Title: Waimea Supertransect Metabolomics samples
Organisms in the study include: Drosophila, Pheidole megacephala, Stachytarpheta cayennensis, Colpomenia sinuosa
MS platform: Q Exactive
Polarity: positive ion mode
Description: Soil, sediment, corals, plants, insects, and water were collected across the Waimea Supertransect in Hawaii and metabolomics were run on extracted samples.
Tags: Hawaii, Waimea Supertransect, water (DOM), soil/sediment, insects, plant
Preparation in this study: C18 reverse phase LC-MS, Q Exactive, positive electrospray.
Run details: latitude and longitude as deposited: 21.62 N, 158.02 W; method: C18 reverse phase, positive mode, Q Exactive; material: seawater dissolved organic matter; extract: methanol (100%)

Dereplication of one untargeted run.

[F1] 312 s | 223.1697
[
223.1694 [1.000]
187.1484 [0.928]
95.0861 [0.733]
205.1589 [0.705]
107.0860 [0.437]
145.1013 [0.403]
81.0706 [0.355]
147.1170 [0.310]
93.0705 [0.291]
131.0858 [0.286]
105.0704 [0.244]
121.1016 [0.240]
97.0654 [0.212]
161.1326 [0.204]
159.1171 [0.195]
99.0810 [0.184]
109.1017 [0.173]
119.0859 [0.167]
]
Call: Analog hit: 5-hydroxyculmorin | CC1(C)C(O)CCC2(C)C3C(O)CC2(C)C(O)C31 | [M+H-H2O]+ | delta -14.0157 | -CH2. Ion formula C14H23O2+. Treat the relationship as a lead only.
Fragment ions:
  81.0706 C6H9+ loss of C8H14O2
  93.0705 C7H9+ loss of C7H14O2
  95.0861 C7H11+ loss of C7H12O2
  97.0654 C6H9O+ loss of C8H14O
  99.0810 C6H11O+ loss of C8H12O
  105.0704 C8H9+ loss of C6H14O2
  107.0860 C8H11+ loss of C6H12O2
  109.1017 C8H13+ loss of C6H10O2
  119.0859 C9H11+ loss of C5H12O2
  121.1016 C9H13+ loss of C5H10O2
  145.1013 C11H13+ loss of C3H10O2
  147.1170 C11H15+ loss of C3H8O2
  159.1171 C12H15+ loss of C2H8O2
  161.1326 C12H17+ loss of C2H6O2
  187.1484 C14H19+ loss of 2 H2O
  205.1589 C14H21O+ loss of H2O
  223.1694 C14H23O2+ precursor

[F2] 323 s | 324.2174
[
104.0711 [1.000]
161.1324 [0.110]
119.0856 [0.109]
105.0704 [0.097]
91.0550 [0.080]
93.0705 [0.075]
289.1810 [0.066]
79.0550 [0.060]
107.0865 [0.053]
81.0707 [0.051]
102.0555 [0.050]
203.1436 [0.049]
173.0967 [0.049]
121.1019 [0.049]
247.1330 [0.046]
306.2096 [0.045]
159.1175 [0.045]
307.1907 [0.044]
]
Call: Ion C18H30NO4+, likely [M+H]+ of C18H29NO4; structure open.
Fragment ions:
  79.0550 C6H7+
  81.0707 C6H9+
  91.0550 C7H7+
  93.0705 C7H9+
  102.0555 C4H8NO2+
  104.0711 C4H10NO2+
  105.0704 C8H9+
  107.0865 C8H11+
  119.0856 C9H11+
  121.1019 C9H13+
  159.1175 C12H15+ loss of C6H15NO4
  161.1324 C12H17+ loss of C6H13NO4
  173.0967 C12H13O+ loss of C6H17NO3
  203.1436 C14H19O+ loss of C4H11NO3
  247.1330 C15H19O3+ loss of C3H11NO
  289.1810 C18H25O3+ loss of H2O + NH3
  307.1907 C18H27O4+ loss of NH3

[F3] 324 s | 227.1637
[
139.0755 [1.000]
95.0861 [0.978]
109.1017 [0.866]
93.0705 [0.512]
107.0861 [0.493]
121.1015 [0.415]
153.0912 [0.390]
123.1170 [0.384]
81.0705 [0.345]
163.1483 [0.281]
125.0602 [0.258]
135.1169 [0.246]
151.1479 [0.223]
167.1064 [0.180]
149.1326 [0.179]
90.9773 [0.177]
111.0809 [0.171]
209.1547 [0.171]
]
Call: Ion formula C13H23O3+; adduct and structure open.
Fragment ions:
  81.0705 C6H9+ loss of C7H14O3
  93.0705 C7H9+ loss of C6H14O3
  95.0861 C7H11+ loss of C6H12O3
  107.0861 C8H11+ loss of C5H12O3
  109.1017 C8H13+ loss of C5H10O3
  111.0809 C7H11O+ loss of C6H12O2
  121.1015 C9H13+ loss of C4H10O3
  123.1170 C9H15+ loss of C4H8O3
  125.0602 C7H9O2+ loss of C6H14O
  135.1169 C10H15+ loss of C3H8O3
  139.0755 C8H11O2+ loss of C5H12O
  149.1326 C11H17+ loss of C2H6O3
  151.1479 C11H19+ loss of C2H4O3
  153.0912 C9H13O2+ loss of C4H10O
  163.1483 C12H19+ loss of CH2O2 + H2O
  167.1064 C10H15O2+ loss of C3H8O
  209.1547 C13H21O2+ loss of H2O

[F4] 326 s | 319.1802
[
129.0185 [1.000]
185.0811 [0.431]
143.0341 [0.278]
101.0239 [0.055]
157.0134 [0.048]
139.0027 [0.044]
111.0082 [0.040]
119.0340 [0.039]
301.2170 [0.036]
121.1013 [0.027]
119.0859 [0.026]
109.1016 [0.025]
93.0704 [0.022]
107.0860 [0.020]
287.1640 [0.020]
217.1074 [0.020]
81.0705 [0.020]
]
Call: Unassigned.

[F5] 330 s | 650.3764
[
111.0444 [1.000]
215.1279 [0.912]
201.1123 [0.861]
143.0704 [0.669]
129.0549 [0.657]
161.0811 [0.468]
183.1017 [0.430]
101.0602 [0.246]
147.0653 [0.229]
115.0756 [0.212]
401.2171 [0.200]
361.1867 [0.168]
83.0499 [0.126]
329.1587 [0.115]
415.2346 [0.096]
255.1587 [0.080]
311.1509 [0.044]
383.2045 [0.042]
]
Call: Ion C31H56NO13+, likely [M+NH4]+ of C31H52O13; structure open.
Fragment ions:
  83.0499 C5H7O+
  101.0602 C5H9O2+
  111.0444 C6H7O2+
  115.0756 C6H11O2+
  129.0549 C6H9O3+
  143.0704 C7H11O3+
  147.0653 C6H11O4+
  161.0811 C7H13O4+
  183.1017 C10H15O3+
  201.1123 C10H17O4+
  215.1279 C11H19O4+
  255.1587 C14H23O4+
  311.1509 C16H23O6+
  361.1867 C17H29O8+
  401.2171 C20H33O8+
  415.2346 C21H35O8+

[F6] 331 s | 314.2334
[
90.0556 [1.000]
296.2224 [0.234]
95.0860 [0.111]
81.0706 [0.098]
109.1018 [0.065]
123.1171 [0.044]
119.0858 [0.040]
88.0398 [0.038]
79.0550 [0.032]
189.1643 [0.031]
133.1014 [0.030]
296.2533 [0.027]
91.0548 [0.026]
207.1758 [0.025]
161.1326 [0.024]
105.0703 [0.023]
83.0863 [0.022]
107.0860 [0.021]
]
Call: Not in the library, but it fragments like 3-hydroxydecanoyl alanine (CCCCCCCC(O)CC(=O)NC(C)C(=O)O) offset by +54.0470 = +C4H6. Ion C17H32NO4+, neutral C17H31NO4. The formula is firmer than the structure.
Fragment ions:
  81.0706 C6H9+
  83.0863 C6H11+
  88.0398 C3H6NO2+
  90.0556 C3H8NO2+
  95.0860 C7H11+
  107.0860 C8H11+
  109.1018 C8H13+
  123.1171 C9H15+ loss of C8H17NO4
  161.1326 C12H17+ loss of C5H15NO4
  189.1643 C14H21+ loss of C3H11NO4
  207.1758 C14H23O+ loss of C3H9NO3
  296.2224 C17H30NO3+ loss of H2O

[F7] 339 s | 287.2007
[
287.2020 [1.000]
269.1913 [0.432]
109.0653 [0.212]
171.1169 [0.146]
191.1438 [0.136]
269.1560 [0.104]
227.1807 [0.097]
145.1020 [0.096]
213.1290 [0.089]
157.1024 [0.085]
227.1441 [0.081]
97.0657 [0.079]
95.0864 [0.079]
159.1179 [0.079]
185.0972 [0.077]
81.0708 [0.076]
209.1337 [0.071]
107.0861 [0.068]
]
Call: Ion formula C19H27O2+; adduct and structure open.
Fragment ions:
  81.0708 C6H9+
  95.0864 C7H11+ loss of C12H16O2
  97.0657 C6H9O+ loss of C13H18O
  107.0861 C8H11+ loss of C11H16O2
  109.0653 C7H9O+ loss of C12H18O
  145.1020 C11H13+ loss of C8H14O2
  157.1024 C12H13+ loss of C7H14O2
  159.1179 C12H15+ loss of C7H12O2
  171.1169 C13H15+ loss of C6H12O2
  185.0972 C13H13O+ loss of C6H14O
  191.1438 C13H19O+ loss of C6H8O
  209.1337 C16H17+ loss of C3H10O2
  213.1290 C15H17O+ loss of C4H10O
  227.1441 C16H19O+ loss of C3H8O
  227.1807 C17H23+ loss of C2H4O2
  269.1913 C19H25O+ loss of H2O
  287.2020 C19H27O2+ precursor

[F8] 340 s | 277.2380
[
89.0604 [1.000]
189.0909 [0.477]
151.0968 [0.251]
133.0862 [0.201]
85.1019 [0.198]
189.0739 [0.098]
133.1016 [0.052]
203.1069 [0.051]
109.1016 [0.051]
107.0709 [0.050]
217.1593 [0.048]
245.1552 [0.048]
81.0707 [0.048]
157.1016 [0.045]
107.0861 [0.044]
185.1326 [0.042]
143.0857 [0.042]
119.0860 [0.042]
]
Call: Ion C15H33O4+, likely [M+H]+ of C15H32O4; structure open.
Fragment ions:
  81.0707 C6H9+ loss of C9H24O4
  85.1019 C6H13+ loss of C9H20O4
  107.0709 C4H11O3+ loss of C11H22O
  107.0861 C8H11+ loss of C7H22O4
  109.1016 C8H13+ loss of C7H20O4
  119.0860 C9H11+ loss of C6H22O4
  133.1016 C10H13+ loss of C5H20O4
  151.0968 C6H15O4+ loss of C9H18
Possible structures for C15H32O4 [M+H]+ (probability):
  2-[2-(2-nonoxyethoxy)ethoxy]ethanol, CCCCCCCCCOCCOCCOCCO: 0.42
  other: 0.58

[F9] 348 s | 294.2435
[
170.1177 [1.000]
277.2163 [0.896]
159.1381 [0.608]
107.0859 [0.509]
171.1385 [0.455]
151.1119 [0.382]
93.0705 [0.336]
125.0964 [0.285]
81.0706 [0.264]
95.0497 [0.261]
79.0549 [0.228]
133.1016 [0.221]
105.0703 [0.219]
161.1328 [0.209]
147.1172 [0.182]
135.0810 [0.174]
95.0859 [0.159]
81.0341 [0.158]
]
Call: Ion formula C18H32NO2+; adduct and structure open.
Fragment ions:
  79.0549 C6H7+
  81.0341 C5H5O+
  81.0706 C6H9+
  93.0705 C7H9+
  95.0497 C6H7O+ loss of C12H25NO
  95.0859 C7H11+ loss of C11H21NO2
  105.0703 C8H9+ loss of C10H23NO2
  107.0859 C8H11+ loss of C10H21NO2
  125.0964 C8H13O+ loss of C10H19NO
  133.1016 C10H13+ loss of C8H19NO2
  135.0810 C9H11O+ loss of C9H21NO
  147.1172 C11H15+ loss of C7H17NO2
  151.1119 C10H15O+ loss of C8H17NO
  159.1381 C9H19O2+ loss of C9H13N
  161.1328 C12H17+ loss of C6H15NO2
  170.1177 C9H16NO2+ loss of C9H16
  171.1385 C10H19O2+ loss of C8H13N
  277.2163 C18H29O2+ loss of NH3

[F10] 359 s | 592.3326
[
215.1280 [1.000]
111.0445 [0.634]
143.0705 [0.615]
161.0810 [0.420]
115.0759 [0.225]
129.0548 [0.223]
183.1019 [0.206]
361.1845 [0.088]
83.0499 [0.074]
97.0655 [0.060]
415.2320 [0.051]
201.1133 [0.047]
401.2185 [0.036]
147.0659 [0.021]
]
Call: Ion C28H50NO12+, likely [M+NH4]+ of C28H46O12; structure open.
Fragment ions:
  83.0499 C5H7O+
  97.0655 C6H9O+
  111.0445 C6H7O2+
  115.0759 C6H11O2+
  129.0548 C6H9O3+
  143.0705 C7H11O3+
  161.0810 C7H13O4+
  183.1019 C10H15O3+
  201.1133 C10H17O4+
  215.1280 C11H19O4+
  415.2320 C21H35O8+ loss of C7H15NO4

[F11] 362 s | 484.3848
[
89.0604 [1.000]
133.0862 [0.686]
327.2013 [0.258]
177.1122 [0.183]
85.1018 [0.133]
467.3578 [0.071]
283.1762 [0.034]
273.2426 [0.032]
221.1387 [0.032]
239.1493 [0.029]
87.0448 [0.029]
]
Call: Ion C24H54NO8+, likely [M+NH4]+ of C24H50O8; structure open.
Fragment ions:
  85.1018 C6H13+
  89.0604 C4H9O2+
  133.0862 C6H13O3+
  177.1122 C8H17O4+
  327.2013 C14H31O8+ loss of C10H23N
  467.3578 C24H51O8+ loss of NH3
Possible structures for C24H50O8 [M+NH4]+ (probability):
  CCCCCCCCCCOCCOCCOCCOCCOCCOCCOCCO: 0.56
  other: 0.44

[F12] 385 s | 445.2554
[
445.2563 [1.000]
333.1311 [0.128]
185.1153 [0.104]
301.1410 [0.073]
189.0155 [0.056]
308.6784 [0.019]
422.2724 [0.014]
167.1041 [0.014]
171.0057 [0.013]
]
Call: Ion C24H38NaO6+, likely [M+Na]+ of C24H38O6; structure open.
Fragment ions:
  167.1041 C8H16NaO2+
  185.1153 C8H18NaO3+
  189.0155 C8H6NaO4+
  301.1410 C16H22NaO4+ loss of C8H16O2
  333.1311 C16H22NaO6+ loss of C8H16
  445.2563 C24H38NaO6+ precursor

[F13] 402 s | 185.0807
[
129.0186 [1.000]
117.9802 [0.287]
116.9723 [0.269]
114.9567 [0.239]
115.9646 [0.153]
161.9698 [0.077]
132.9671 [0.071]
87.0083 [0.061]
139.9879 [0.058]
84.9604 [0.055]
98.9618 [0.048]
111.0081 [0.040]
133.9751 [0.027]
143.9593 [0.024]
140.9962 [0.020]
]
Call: Ion formula C9H13O4+; adduct and structure open. Possibly formed in the source.
Fragment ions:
  87.0083 C3H3O3+ loss of C6H10O
  111.0081 C5H3O3+ loss of C4H10O
  129.0186 C5H5O4+ loss of C4H8

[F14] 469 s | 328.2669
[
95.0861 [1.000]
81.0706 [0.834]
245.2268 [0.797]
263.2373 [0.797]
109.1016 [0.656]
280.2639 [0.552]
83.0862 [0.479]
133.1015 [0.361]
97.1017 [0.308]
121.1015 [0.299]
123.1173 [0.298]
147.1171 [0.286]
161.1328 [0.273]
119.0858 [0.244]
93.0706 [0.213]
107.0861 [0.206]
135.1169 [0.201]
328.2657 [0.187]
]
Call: Formula only (level 4): C19H37NOS, [M+H]+.
Fragment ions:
  81.0706 C6H9+
  83.0862 C6H11+
  93.0706 C7H9+
  95.0861 C7H11+
  97.1017 C7H13+
  107.0861 C8H11+
  109.1016 C8H13+
  119.0858 C9H11+
  121.1015 C9H13+
  123.1173 C9H15+
  133.1015 C10H13+ loss of C9H25NOS
  135.1169 C10H15+ loss of C9H23NOS
  147.1171 C11H15+ loss of C8H23NOS
  161.1328 C12H17+ loss of C7H21NOS
  245.2268 C18H29+ loss of CH9NOS
  263.2373 C18H31O+ loss of CH7NS
  280.2639 C18H34NO+ loss of CH4S
  328.2657 C19H38NOS+ precursor

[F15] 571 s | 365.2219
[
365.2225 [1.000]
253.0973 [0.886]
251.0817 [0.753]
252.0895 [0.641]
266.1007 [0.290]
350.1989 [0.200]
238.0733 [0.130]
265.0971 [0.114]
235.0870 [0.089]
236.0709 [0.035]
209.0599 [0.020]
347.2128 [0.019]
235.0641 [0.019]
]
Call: Ion C23H29N2O2+, likely [M+H]+ of C23H28N2O2; structure open. Likely class: Anthracenes.
Fragment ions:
  235.0870 C15H11N2O+ loss of C8H18O
  238.0733 C14H10N2O2+•
  251.0817 C15H11N2O2+ loss of C8H18
  252.0895 C15H12N2O2+•
  253.0973 C15H13N2O2+ loss of C8H16
  265.0971 C16H13N2O2+ loss of C7H16
  350.1989 C22H26N2O2+•
  365.2225 C23H29N2O2+ precursor
Possible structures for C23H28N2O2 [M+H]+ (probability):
  1-(methylamino)-4-(octylamino)anthracene-9,10-dione, CCCCCCCCNc1ccc(NC)c2c1C(=O)c1ccccc1C2=O: 0.47
  1-(2-ethylhexylamino)-4-(methylamino)anthracene-9,10-dione, CCCCC(CC)CNc1ccc(NC)c2c1C(=O)c1ccccc1C2=O: 0.18
  other: 0.35
